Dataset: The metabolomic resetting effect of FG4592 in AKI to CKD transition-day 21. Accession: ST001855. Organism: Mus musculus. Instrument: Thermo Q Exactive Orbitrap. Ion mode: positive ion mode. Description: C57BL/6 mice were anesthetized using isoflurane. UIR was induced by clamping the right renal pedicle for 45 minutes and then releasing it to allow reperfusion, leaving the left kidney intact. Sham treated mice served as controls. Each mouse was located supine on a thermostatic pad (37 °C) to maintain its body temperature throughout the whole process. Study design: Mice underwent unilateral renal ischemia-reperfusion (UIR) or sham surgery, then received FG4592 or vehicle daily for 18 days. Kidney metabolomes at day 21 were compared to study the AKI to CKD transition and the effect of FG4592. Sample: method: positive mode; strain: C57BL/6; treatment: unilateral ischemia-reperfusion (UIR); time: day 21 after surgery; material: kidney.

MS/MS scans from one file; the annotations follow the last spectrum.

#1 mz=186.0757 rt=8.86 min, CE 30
strong (>30%): 83.0859 [C6H11+] 88.0219 140.0705 [C7H10NO2+]
medium (5-30%): 84.0448 [C4H6NO+] 84.9601 98.0602 [C5H8NO+] 111.0806 [C7H11O+] 126.0549 [C6H8NO2+] 144.0653 [C6H10NO3+] 149.0710 158.0808 [C7H12NO3+] 167.0814 181.9507 186.0756 [precursor]
#2 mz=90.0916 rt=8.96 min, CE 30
strong (>30%): 72.0814 [C4H10N+] 90.0917 [precursor]
medium (5-30%): 70.0658 72.0450
weak (<5%): 55.0550 73.0652 73.0847
#3 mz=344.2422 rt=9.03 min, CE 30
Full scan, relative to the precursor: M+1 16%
strong (>30%): 102.0917 [C5H12NO+]
medium (5-30%): 62.0607 [C2H8NO+] 123.1169 [C9H15+] 344.2430 [precursor]
weak (<5%): 81.0703 101.0236 103.0952 119.0340 128.1069 161.0808 184.1694 202.1070
#4 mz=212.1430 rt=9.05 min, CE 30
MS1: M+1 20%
strong (>30%): 91.0546 [C7H7+] 212.1435 [precursor]
medium (5-30%): 86.0969 [C5H12N+] 120.0809 [C8H10N+] 181.1009 [C14H13+]
weak (<5%): 70.0657 [C4H8N+] 92.0578 109.1012 146.9610 147.9450 166.0862 185.0709 194.0813 195.0767
#5 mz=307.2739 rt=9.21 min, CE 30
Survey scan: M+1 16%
strong (>30%): 219.1741 [C15H23O+]
medium (5-30%): 72.0813 [C4H10N+] 89.1078 [C4H13N2+] 220.1773
weak (<5%): 88.0396 130.0501
#6 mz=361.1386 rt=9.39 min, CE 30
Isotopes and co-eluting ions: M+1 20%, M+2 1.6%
strong (>30%): 255.1124 273.1231 [C15H17N2O3+] 283.1074 [C16H15N2O3+] 301.1180 [C16H17N2O4+]
medium (5-30%): 178.0859 [C10H12NO2+] 227.1174 274.1262 302.1212 315.1337 [C17H19N2O4+] 333.1440 343.1282 361.1389 [precursor]
weak (<5%): 213.1013 284.1096
#7 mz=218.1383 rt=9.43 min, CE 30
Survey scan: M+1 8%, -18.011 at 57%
strong (>30%): 76.0399 [C2H6NO2+] 97.1015 [C7H13+] 125.0961 [C8H13O+]
medium (5-30%): 55.0550 [C4H7+] 67.0548 [C5H7+] 83.0861 [C6H11+] 128.9507 146.9615 153.9366 176.9716 194.9824 200.1282 [C10H18NO3+]
weak (<5%): 69.0706 107.0856
#8 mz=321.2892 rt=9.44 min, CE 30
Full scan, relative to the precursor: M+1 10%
strong (>30%): 219.1741 [C15H23O+]
medium (5-30%): 86.0970 [C5H12N+] 102.0913 [C5H12NO+] 103.1234 [C5H15N2+] 220.1781
weak (<5%): 65.0963 123.1169 172.9190 202.1074
#9 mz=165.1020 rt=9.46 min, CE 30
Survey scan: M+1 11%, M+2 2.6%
strong (>30%): 72.0450 [C3H6NO+] 165.1021 [precursor]
medium (5-30%): 120.0809 [C8H10N+]
weak (<5%): 69.0340 73.0482 100.0247 118.0351 120.0445 124.0394 142.9669
#10 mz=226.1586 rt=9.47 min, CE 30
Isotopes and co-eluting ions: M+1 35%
strong (>30%): 91.0546 [C7H7+] 226.1591 [precursor]
medium (5-30%): 58.0659 [C3H8N+] 117.9799 132.9671 134.0965 [C9H12N+] 161.9695 162.0071 179.9803 181.1007 [C14H13+]
weak (<5%): 109.1012 114.9566 116.9718 179.9558
#11 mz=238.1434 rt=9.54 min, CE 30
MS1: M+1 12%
strong (>30%): 121.1013 [C9H13+] 131.0855 [C10H11+] 135.1169 [C10H15+]
medium (5-30%): 76.0399 [C2H6NO2+] 91.0548 [C7H7+] 93.0701 [C7H9+] 107.0858 [C8H11+] 119.0857 [C9H11+] 132.0889 156.0650 [C7H10NO3+] 163.1116 [C11H15O+] 167.9939 197.1170 [C11H17O3+] 222.1398
#12 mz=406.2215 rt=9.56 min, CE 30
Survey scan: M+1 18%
strong (>30%): 123.1170 [C9H15+] 149.0597 [C9H9O2+] 206.1175 [C12H16NO2+]
medium (5-30%): 166.0861 [C9H12NO2+] 207.1209 406.2178
weak (<5%): 81.0705 [C6H9+] 84.0810 102.0912 105.0340 150.0625 206.1378 232.1329 388.2023

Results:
1 (186.0757): The ion is C8H12NO4+.
2 (90.0916): Ion C4H12NO+, likely [M+H]+ of C4H11NO; structure open. Class: Organonitrogen compounds.
Possible structures for C4H11NO [M+H]+ (probability): 46% Dimethylethanolamine, CN(C)CCO | 54% other
3 (344.2422): Ion C18H34NO5+, likely [M+H]+ of C18H33NO5; structure open. Class: Fatty Acyls.
Possible structures for C18H33NO5 [M+H]+ (probability): 7% CCCOC(=O)CCC(=O)OC1CC(C)(C)N(CCO)C(C)(C)C1 (in silico) | 4% CC(C)OC(=O)CCC(=O)OC1CC(C)(C)N(CCO)C(C)(C)C1 (in silico) | 89% other
4 (212.1430): Ion C15H18N+, likely [M+H]+ of C15H17N; structure open.
Possible structures for C15H17N [M+H]+ (probability): 44% dibemethine, CN(Cc1ccccc1)Cc1ccccc1 | 56% other
5 (307.2739): Ion C19H35N2O+, likely [M+H]+ of C19H34N2O; structure open. Class: Benzene and substituted derivatives.
Possible structures for C19H34N2O [M+H]+ (probability): 22% CN(C)CCNCc1cc(C(C)(C)C)c(O)c(C(C)(C)C)c1 | 10% CC(C)(C)c1cc(CNCCCCN)cc(C(C)(C)C)c1O (in silico) | 68% other
6 (361.1386): Ion C18H21N2O6+, likely [M+H]+ of C18H20N2O6; structure open.
Possible structures for C18H20N2O6 [M+H]+ (probability): 9% CC1=C(CCC(=O)O)C(=Cc2[nH]c(C=O)c(C)c2CCC(=O)O)NC1=O (in silico) | 3% Cc1c(-c2[nH]c(C=O)c(CCC(=O)O)c2C)[nH]c(C=O)c1CCC(=O)O (in silico) | 3% Cc1c(C=O)[nH]c(-c2[nH]c(C=O)c(C)c2CCC(=O)O)c1CCC(=O)O (in silico) | 85% other
7 (218.1383): The ion is C10H20NO4+. Class: Carboxylic acids and derivatives.
8 (321.2892): Ion C20H37N2O+, likely [M+H]+ of C20H36N2O; structure open. Class: Benzene and substituted derivatives.
Possible structures for C20H36N2O [M+H]+ (probability): 9% CC(C)(C)c1cc(CNCCCCCN)cc(C(C)(C)C)c1O (in silico) | 6% CN(C)CCCNCc1cc(C(C)(C)C)c(O)c(C(C)(C)C)c1 (in silico) | 85% other
9 (165.1020): The ion is C9H13N2O+.
10 (226.1586): The ion is C16H20N+.
11 (238.1434): The ion is C13H20NO3+. Class: Carboxylic acids and derivatives.
12 (406.2215): Best ion formula, uncertain: C22H32NO6+.
